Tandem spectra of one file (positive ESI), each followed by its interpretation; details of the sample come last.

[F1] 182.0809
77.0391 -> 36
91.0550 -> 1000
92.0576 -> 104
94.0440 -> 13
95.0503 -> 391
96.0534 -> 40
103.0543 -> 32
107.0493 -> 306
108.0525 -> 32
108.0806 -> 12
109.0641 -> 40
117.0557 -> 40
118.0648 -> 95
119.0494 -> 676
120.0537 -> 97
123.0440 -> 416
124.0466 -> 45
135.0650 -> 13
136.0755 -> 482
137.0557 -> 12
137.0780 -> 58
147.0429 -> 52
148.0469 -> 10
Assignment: Level 2: Tyrosine | C9H11NO3 | [M+H]+ | c1cc(CC(N)C(=O)O)ccc1O. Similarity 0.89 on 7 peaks. RT 20 s.
Annotated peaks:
- m/z 136.0755 C8H10NO+ tyrosine immonium
- m/z 123.0440 C7H7O2+ (C2H5NO lost)
- m/z 119.0494 C8H7O+ (CH5NO2 lost)
- m/z 107.0493 C7H7O+ hydroxybenzyl
- m/z 91.0550 C7H7+ benzyl/tropylium
- m/z 77.0391 C6H5+ phenyl

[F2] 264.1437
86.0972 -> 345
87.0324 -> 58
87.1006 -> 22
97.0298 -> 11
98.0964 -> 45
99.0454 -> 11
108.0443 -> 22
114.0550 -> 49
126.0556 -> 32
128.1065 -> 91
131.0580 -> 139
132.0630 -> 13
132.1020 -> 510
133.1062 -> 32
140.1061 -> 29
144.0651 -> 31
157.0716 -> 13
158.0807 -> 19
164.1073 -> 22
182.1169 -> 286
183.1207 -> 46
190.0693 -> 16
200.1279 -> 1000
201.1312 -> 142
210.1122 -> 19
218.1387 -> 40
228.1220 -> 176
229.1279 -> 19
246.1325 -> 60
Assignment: Ion C11H22NO6+, likely [M+H]+ of C11H21NO6; structure open. Confidence 0.98. RT 22 s.
Structure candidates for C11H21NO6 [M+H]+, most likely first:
- CC(C)CC(NCC(=O)C(O)C(O)CO)C(=O)O: 0.19
- CC(C)CC(NCC1(O)OCC(O)C1O)C(=O)O (in silico): 0.16
- none of these: 0.65
Annotated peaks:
- m/z 228.1220 C11H18NO4+ (2 H2O lost)
- m/z 200.1279 C10H18NO3+ (CH2O2 + H2O lost)
- m/z 182.1169 C10H16NO2+ (CH6O4 lost)
- m/z 132.1020 C6H14NO2+
- m/z 128.1065 C7H14NO+
- m/z 114.0550 C5H8NO2+
- m/z 98.0964 C6H12N+
- m/z 86.0972 C5H12N+

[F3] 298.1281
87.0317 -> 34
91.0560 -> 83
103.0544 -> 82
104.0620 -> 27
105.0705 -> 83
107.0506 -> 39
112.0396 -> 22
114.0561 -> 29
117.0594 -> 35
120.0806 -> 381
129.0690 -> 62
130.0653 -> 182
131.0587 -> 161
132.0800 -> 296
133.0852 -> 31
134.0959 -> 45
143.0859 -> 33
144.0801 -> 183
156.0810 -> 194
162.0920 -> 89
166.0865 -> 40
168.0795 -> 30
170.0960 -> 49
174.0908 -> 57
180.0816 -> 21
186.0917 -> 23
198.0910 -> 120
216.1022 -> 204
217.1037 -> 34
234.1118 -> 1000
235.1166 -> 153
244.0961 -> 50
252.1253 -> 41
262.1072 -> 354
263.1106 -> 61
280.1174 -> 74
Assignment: Ion C14H20NO6+, likely [M+H]+ of C14H19NO6; structure open. Confidence 0.99. RT 29 s.
Structure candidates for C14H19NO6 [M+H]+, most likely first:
- O=C(O)C(Cc1ccccc1)NCC1(O)OCC(O)C1O: 0.28
- O=CC(NC(Cc1ccccc1)C(=O)O)C(O)C(O)CO (in silico): 0.05
- O=C(O)C(Cc1ccccc1)N=CC(O)C(O)C(O)CO (in silico): 0.03
- none of these: 0.64
Annotated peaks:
- m/z 280.1174 C14H18NO5+ (H2O lost)
- m/z 262.1072 C14H16NO4+ (2 H2O lost)
- m/z 244.0961 C14H14NO3+ (3 H2O lost)
- m/z 234.1118 C13H16NO3+ (CH2O2 + H2O lost)
- m/z 216.1022 C13H14NO2+ (CH6O4 lost)
- m/z 198.0910 C13H12NO+
- m/z 174.0908 C11H12NO+
- m/z 170.0960 C12H12N+
- m/z 166.0865 C9H12NO2+
- m/z 162.0920 C10H12NO+
- m/z 156.0810 C11H10N+
- m/z 144.0801 C10H10N+
- m/z 134.0959 C9H12N+
- m/z 132.0800 C9H10N+
- m/z 130.0653 C9H8N+
- m/z 129.0690 C10H9+
- m/z 120.0806 C8H10N+
- m/z 105.0705 C8H9+
- m/z 103.0544 C8H7+

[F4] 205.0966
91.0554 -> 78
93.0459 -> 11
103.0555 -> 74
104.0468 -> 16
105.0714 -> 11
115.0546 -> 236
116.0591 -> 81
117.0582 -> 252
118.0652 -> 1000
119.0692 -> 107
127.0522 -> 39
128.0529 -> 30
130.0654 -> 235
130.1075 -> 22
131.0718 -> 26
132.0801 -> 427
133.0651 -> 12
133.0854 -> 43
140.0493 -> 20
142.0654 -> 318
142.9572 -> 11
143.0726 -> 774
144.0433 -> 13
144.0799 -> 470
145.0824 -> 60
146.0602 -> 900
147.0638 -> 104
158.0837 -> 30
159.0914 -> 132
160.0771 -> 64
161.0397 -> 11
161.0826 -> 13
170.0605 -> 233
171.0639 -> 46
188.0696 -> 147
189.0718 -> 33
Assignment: Level 2: Tryptophan | C11H12N2O2 | [M+H]+ | c12ccccc1c(CC(N)C(=O)O)c[nH]2. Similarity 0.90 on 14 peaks. RT 46 s.
Annotated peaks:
- m/z 188.0696 C11H10NO2+ (NH3 lost)
- m/z 170.0605 C11H8NO+ (H2O + NH3 lost)
- m/z 159.0914 C10H11N2+ tryptophan immonium
- m/z 146.0602 C9H8NO+ (C2H5NO lost)
- m/z 144.0799 C10H10N+ (CH3NO2 lost)
- m/z 143.0726 C10H9N+•
- m/z 142.0654 C10H8N+ (CH5NO2 lost)
- m/z 132.0801 C9H10N+ from *Cc1c[nH]c2ccccc12
- m/z 130.0654 C9H8N+ indolylmethyl (quinolinium)
- m/z 118.0652 C8H8N+ from *c1c[nH]c2ccccc12
- m/z 117.0582 C8H7N+•
- m/z 115.0546 C9H7+ (C2H6N2O2 lost)

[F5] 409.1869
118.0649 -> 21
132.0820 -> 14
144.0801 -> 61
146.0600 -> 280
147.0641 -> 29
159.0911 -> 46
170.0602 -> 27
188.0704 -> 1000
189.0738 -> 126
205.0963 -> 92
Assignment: Composition C22H25N4O4+; not identified further. Confidence 0.99. RT 50 s.
Structure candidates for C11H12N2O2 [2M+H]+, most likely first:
- Tryptophan, NC(Cc1c[nH]c2ccccc12)C(=O)O: 0.30
- none of these: 0.70
Annotated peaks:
- m/z 205.0963 C11H13N2O2+
- m/z 188.0704 C11H10NO2+
- m/z 159.0911 C10H11N2+
- m/z 146.0600 C9H8NO+
- m/z 144.0801 C10H10N+

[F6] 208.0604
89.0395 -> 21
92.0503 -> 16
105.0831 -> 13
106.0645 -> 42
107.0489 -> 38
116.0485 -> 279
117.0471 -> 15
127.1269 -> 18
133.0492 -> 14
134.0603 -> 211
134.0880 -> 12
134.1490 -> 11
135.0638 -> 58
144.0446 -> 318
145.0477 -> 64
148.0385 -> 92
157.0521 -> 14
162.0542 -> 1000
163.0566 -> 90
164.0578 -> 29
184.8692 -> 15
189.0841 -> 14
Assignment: Ion C10H10NO4+, likely [M+H]+ of C10H9NO4; structure open. Confidence 1.00. RT 83 s.
Structure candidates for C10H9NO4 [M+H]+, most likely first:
- 2-(7-hydroxy-2-oxo-1,3-dihydroindol-3-yl)acetic acid, O=C(O)CC1C(=O)Nc2c(O)cccc21: 0.14
- 2-(6-hydroxy-2-oxo-1,3-dihydroindol-3-yl)acetic acid, O=C(O)CC1C(=O)Nc2cc(O)ccc21: 0.05
- 2-(5-hydroxy-2-oxo-1,3-dihydroindol-3-yl)acetic acid, O=C(O)CC1C(=O)Nc2ccc(O)cc21 (in silico): 0.03
- none of these: 0.78
Annotated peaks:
- m/z 162.0542 C9H8NO2+ (CH2O2 lost)
- m/z 148.0385 C8H6NO2+ (C2H4O2 lost)
- m/z 144.0446 C9H6NO+ (CH2O2 + H2O lost)
- m/z 134.0603 C8H8NO+ (C2H2O3 lost)
- m/z 116.0485 C8H6N+ (C2H4O4 lost)
- m/z 106.0645 C7H8N+

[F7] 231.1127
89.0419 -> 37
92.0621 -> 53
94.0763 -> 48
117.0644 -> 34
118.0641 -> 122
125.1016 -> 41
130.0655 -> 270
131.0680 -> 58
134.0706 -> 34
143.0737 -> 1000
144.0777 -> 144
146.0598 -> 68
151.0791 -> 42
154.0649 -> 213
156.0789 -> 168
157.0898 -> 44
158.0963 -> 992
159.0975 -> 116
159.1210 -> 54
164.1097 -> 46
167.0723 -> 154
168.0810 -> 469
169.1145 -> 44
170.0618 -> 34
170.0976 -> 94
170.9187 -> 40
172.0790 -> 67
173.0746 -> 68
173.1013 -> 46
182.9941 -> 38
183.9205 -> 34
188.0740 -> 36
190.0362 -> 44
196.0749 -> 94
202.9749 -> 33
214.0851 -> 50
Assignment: Tetrahydroharman-3-carboxylic acid, CC1NC(C(=O)O)Cc2c1[nH]c1ccccc21 or a close isomer (C13H14N2O2, [M+H]+). Class: Harmala alkaloids. Confidence 0.92. RT 98 s.
Structure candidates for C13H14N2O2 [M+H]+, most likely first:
- Tetrahydroharman-3-carboxylic acid, CC1NC(C(=O)O)Cc2c1[nH]c1ccccc21: 0.47
- CC1c2c([nH]c3ccccc23)CNC1C(=O)O: 0.04
- none of these: 0.49
Annotated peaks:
- m/z 196.0749 C13H10NO+ (H2O + NH3 lost)
- m/z 168.0810 C12H10N+ (CH5NO2 lost)
- m/z 167.0723 C12H9N+•
- m/z 158.0963 C11H12N+ (C2H3NO2 lost)
- m/z 154.0649 C11H8N+ (C2H7NO2 lost)
- m/z 146.0598 C9H8NO+ (C4H7NO lost)
- m/z 143.0737 C10H9N+•
- m/z 130.0655 C9H8N+

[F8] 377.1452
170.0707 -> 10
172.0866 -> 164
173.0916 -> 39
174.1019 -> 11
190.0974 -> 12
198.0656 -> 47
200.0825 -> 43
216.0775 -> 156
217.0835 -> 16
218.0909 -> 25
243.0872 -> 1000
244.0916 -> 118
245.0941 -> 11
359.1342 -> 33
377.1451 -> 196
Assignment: Riboflavin, C17H20N4O6, [M+H]+, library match (level 2). SMILES Cc1cc2nc3c(O)nc(=O)nc-3n(CC(O)C(O)C(O)CO)c2cc1C. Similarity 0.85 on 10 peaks. RT 166 s.
Annotated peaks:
- m/z 377.1451 C17H21N4O6+ (precursor)
- m/z 216.0775 C11H10N3O2+
- m/z 200.0825 C11H10N3O+
- m/z 198.0656 C11H8N3O+
- m/z 190.0974 C10H12N3O+
- m/z 174.1019 C10H12N3+
- m/z 172.0866 C10H10N3+
- m/z 170.0707 C10H8N3+

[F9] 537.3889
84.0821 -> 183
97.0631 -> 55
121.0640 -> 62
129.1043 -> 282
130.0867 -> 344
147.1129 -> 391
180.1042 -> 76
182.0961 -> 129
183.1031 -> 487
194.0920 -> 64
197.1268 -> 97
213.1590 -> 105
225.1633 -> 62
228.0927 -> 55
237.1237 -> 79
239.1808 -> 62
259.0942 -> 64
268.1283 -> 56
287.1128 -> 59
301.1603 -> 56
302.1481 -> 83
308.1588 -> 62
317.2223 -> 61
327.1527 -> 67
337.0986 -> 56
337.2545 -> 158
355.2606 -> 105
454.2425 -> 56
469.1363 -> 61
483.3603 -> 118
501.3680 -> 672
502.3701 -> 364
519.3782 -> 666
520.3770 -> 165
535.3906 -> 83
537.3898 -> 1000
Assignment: Composition C30H53N2O6+; not identified further. Class: Steroids and steroid derivatives. Confidence 1.00. RT 237 s.
Structure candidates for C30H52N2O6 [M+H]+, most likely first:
- Lys-CA, CC(CCC(=O)NC(CCCCN)C(=O)O)C1CCC2C3C(O)CC4CC(O)CCC4(C)C3CC(O)C12C: 0.05
- CC(CCC(=O)NCCCCC(N)C(=O)O)C1CCC2C3C(O)C(O)C4CC(O)CCC4(C)C3CCC12C (in silico): 0.04
- CC12CCC(O)CC1CCC1C2CC(O)C2(C)C(C(CO)CCC(=O)NC(CCCCN)C(=O)O)CCC12 (in silico): 0.03
- none of these: 0.88
Annotated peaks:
- m/z 537.3898 C30H53N2O6+ (precursor)
- m/z 519.3782 C30H51N2O5+ (H2O lost)
- m/z 501.3680 C30H49N2O4+ (2 H2O lost)
- m/z 317.2223 C19H29N2O2+
- m/z 302.1481 C13H22N2O6+•
- m/z 237.1237 C12H17N2O3+
- m/z 225.1633 C17H21+
- m/z 213.1590 C11H21N2O2+
- m/z 182.0961 C13H12N+
- m/z 147.1129 C6H15N2O2+
- m/z 130.0867 C6H12NO2+
- m/z 121.0640 C8H9O+

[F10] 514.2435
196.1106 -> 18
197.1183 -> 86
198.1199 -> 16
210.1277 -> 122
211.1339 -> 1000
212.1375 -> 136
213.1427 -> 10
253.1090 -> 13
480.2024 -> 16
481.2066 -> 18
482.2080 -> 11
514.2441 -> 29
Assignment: Unknown. RT 254 s.

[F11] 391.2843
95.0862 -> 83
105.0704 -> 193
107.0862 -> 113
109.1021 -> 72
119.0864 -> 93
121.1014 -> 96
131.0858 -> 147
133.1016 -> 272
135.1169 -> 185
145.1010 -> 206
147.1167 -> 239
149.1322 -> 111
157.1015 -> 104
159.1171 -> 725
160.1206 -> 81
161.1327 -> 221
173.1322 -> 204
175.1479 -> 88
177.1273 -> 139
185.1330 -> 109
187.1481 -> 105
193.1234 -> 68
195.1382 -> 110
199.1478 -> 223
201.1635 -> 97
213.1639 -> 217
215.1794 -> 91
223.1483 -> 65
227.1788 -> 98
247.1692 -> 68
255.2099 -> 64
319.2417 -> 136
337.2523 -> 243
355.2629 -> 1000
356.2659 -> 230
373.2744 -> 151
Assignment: Composition C24H39O4+; not identified further. Confidence 1.00. RT 299 s.
Annotated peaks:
- m/z 373.2744 C24H37O3+ (H2O lost)
- m/z 355.2629 C24H35O2+ (2 H2O lost)
- m/z 337.2523 C24H33O+ (3 H2O lost)
- m/z 319.2417 C24H31+ (H8O4 lost)
- m/z 255.2099 C19H27+
- m/z 247.1692 C16H23O2+
- m/z 227.1788 C17H23+
- m/z 215.1794 C16H23+
- m/z 213.1639 C16H21+
- m/z 201.1635 C15H21+
- m/z 199.1478 C15H19+
- m/z 195.1382 C12H19O2+
- m/z 187.1481 C14H19+
- m/z 185.1330 C14H17+
- m/z 177.1273 C12H17O+
- m/z 175.1479 C13H19+
- m/z 173.1322 C13H17+
- m/z 161.1327 C12H17+
- m/z 159.1171 C12H15+
- m/z 157.1015 C12H13+
- m/z 149.1322 C11H17+
- m/z 147.1167 C11H15+
- m/z 145.1010 C11H13+
- m/z 135.1169 C10H15+
- m/z 133.1016 C10H13+
- m/z 131.0858 C10H11+
- m/z 121.1014 C9H13+
- m/z 119.0864 C9H11+
- m/z 107.0862 C8H11+
- m/z 105.0704 C8H9+
- m/z 95.0862 C7H11+

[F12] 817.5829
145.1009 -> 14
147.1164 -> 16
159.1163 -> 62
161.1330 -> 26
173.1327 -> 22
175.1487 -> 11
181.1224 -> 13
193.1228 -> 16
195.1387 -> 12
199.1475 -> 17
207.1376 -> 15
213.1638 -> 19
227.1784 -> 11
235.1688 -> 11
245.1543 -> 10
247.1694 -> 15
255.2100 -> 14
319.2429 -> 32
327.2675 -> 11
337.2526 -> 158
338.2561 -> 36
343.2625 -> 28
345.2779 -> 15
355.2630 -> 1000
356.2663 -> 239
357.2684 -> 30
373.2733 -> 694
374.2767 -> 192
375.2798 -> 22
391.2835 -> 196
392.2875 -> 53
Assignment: Composition C48H81O10+; not identified further. Class: Steroids and steroid derivatives. Confidence 1.00. RT 299 s.
Structure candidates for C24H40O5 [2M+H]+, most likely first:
- cholic acid, CC(CCC(=O)O)C1CCC2C3C(O)CC4CC(O)CCC4(C)C3CC(O)C12C: 0.30
- none of these: 0.70
Annotated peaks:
- m/z 391.2835 C24H39O4+
- m/z 373.2733 C24H37O3+
- m/z 355.2630 C24H35O2+
- m/z 337.2526 C24H33O+
- m/z 159.1163 C12H15+

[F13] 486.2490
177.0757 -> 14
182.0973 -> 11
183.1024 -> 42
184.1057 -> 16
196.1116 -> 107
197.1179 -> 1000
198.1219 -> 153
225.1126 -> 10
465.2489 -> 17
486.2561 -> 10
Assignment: Unassigned. RT 313 s.

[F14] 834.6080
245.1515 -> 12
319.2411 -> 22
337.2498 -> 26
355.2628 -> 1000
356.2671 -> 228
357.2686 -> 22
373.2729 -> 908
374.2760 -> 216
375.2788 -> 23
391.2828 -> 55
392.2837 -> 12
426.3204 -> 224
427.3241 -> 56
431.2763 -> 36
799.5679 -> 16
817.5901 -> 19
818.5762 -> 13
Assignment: Composition C48H84NO10+; not identified further. Confidence 0.97. RT 313 s.
Annotated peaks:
- m/z 426.3204 C24H44NO5+
- m/z 391.2828 C24H39O4+
- m/z 373.2729 C24H37O3+
- m/z 355.2628 C24H35O2+

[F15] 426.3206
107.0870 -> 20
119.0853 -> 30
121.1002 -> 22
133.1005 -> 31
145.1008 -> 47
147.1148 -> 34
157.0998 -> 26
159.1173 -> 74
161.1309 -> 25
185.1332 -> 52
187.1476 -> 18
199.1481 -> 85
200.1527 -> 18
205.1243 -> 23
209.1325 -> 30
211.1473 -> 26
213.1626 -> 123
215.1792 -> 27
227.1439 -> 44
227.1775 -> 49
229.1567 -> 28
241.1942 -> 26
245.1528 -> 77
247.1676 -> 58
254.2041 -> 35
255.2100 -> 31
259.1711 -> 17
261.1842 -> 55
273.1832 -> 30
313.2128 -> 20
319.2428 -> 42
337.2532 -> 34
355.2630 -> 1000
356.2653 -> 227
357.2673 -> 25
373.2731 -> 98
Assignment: cholic acid, CC(CCC(=O)O)C1CCC2C3C(O)CC4CC(O)CCC4(C)C3CC(O)C12C or a close isomer (C24H40O5, [M+NH4]+). Confidence 0.98. RT 314 s.
Structure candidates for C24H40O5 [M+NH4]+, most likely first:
- cholic acid, CC(CCC(=O)O)C1CCC2C3C(O)CC4CC(O)CCC4(C)C3CC(O)C12C: 0.45
- Muricholic acid, CC(CCC(=O)O)C1CCC2C3C(O)C(O)C4CC(O)CCC4(C)C3CCC12C: 0.10
- CC(CCC(=O)O)C1C(O)CC2C3C(O)CC4CCCCC4(C)C3CC(O)C21C: 0.07
- CC(CCC(=O)O)C1CC(O)C2C3CCC4CC(O)CCC4(C)C3C(O)CC12C: 0.05
- 1,3,12-Trihydroxycholan-24-oic acid, CC(CCC(=O)O)C1CCC2C3CCC4CC(O)CC(O)C4(C)C3CC(O)C12C: 0.04
- none of these: 0.29
Annotated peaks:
- m/z 373.2731 C24H37O3+ (2 H2O + NH3 lost)
- m/z 355.2630 C24H35O2+ (H9NO3 lost)
- m/z 227.1439 C16H19O+
- m/z 199.1481 C15H19+
- m/z 185.1332 C14H17+
- m/z 159.1173 C12H15+
- m/z 145.1008 C11H13+

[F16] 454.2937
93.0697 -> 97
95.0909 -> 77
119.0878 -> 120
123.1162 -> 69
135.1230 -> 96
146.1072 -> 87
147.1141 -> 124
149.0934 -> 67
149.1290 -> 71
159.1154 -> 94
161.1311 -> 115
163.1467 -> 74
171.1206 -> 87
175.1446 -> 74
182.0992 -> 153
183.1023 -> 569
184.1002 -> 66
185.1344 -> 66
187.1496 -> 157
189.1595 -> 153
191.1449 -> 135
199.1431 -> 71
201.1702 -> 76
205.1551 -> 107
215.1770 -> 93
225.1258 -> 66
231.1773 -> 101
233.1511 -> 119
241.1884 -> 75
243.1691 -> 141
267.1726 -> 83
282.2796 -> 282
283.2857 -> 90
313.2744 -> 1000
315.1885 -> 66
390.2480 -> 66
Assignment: Lipid: LPE 16:0 (C21H44NO7P, [M+H]+). Branching and the place of the chain on the backbone are not determined. RT 386 s.
Annotated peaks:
- m/z 313.2744 C19H37O3+
- m/z 282.2796 C18H36NO+
- m/z 267.1726 C12H28O4P+
- m/z 225.1258 C9H22O4P+
- m/z 183.1023 C10H15O3+
- m/z 123.1162 C9H15+
- m/z 93.0697 C7H9+

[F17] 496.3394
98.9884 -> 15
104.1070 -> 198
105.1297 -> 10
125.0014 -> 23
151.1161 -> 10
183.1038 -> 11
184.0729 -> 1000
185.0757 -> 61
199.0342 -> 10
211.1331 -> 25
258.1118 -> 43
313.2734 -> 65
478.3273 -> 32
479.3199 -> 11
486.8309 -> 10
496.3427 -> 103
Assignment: lysophosphatidylcholine; LPC 16:0; C24H50NO7P; [M+H]+. The spectrum gives chain length, not branching or attachment site. RT 394 s.
Annotated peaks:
- m/z 496.3427 C24H51NO7P+ (precursor)
- m/z 313.2734 C19H37O3+
- m/z 184.0729 C5H15NO4P+
- m/z 104.1070 C5H14NO+

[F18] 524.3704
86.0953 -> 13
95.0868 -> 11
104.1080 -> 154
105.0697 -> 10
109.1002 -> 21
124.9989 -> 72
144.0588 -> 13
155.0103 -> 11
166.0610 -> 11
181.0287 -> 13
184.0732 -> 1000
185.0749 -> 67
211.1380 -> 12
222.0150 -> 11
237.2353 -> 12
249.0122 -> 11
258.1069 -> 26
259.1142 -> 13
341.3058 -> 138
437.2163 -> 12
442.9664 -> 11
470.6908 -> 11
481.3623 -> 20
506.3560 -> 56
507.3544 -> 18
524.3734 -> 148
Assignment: Fragments are those of a lysophosphatidylcholine. Mass fits LPC 18:0, C26H54NO7P, as [M+H]+. The spectrum gives chain length, not branching or attachment site. RT 431 s.
Annotated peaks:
- m/z 524.3734 C26H55NO7P+ (precursor)
- m/z 341.3058 C21H41O3+
- m/z 184.0732 C5H15NO4P+
- m/z 124.9989 C2H6O4P+

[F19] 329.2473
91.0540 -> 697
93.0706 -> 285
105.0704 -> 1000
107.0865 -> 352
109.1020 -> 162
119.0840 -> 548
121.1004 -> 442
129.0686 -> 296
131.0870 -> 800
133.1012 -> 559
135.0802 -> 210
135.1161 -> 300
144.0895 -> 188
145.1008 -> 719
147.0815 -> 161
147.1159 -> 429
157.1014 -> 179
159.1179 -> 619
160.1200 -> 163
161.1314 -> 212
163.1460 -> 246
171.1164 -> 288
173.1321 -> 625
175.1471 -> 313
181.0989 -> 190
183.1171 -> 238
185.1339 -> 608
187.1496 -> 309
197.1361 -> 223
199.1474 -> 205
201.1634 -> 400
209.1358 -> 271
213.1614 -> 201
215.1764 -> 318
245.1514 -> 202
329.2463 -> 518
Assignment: Composition C22H33O2+; not identified further. Confidence 1.00. RT 467 s.
Annotated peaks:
- m/z 329.2463 C22H33O2+ (precursor)
- m/z 201.1634 C15H21+
- m/z 199.1474 C15H19+
- m/z 183.1171 C14H15+
- m/z 175.1471 C13H19+
- m/z 173.1321 C13H17+
- m/z 171.1164 C13H15+
- m/z 157.1014 C12H13+
- m/z 147.1159 C11H15+
- m/z 145.1008 C11H13+
- m/z 135.1161 C10H15+
- m/z 135.0802 C9H11O+
- m/z 133.1012 C10H13+
- m/z 121.1004 C9H13+
- m/z 109.1020 C8H13+
- m/z 105.0704 C8H9+
- m/z 93.0706 C7H9+
- m/z 91.0540 C7H7+

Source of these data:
Sample origin: Mus musculus
Acquired on: impact
Extract: methanol-water (1:1)
Material: caecum tissue
Method: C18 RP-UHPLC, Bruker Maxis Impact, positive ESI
Health: healthy
Study: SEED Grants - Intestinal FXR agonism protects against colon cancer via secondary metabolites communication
Tags: SEED Grants, Mouse, GNPS, Metabolomics
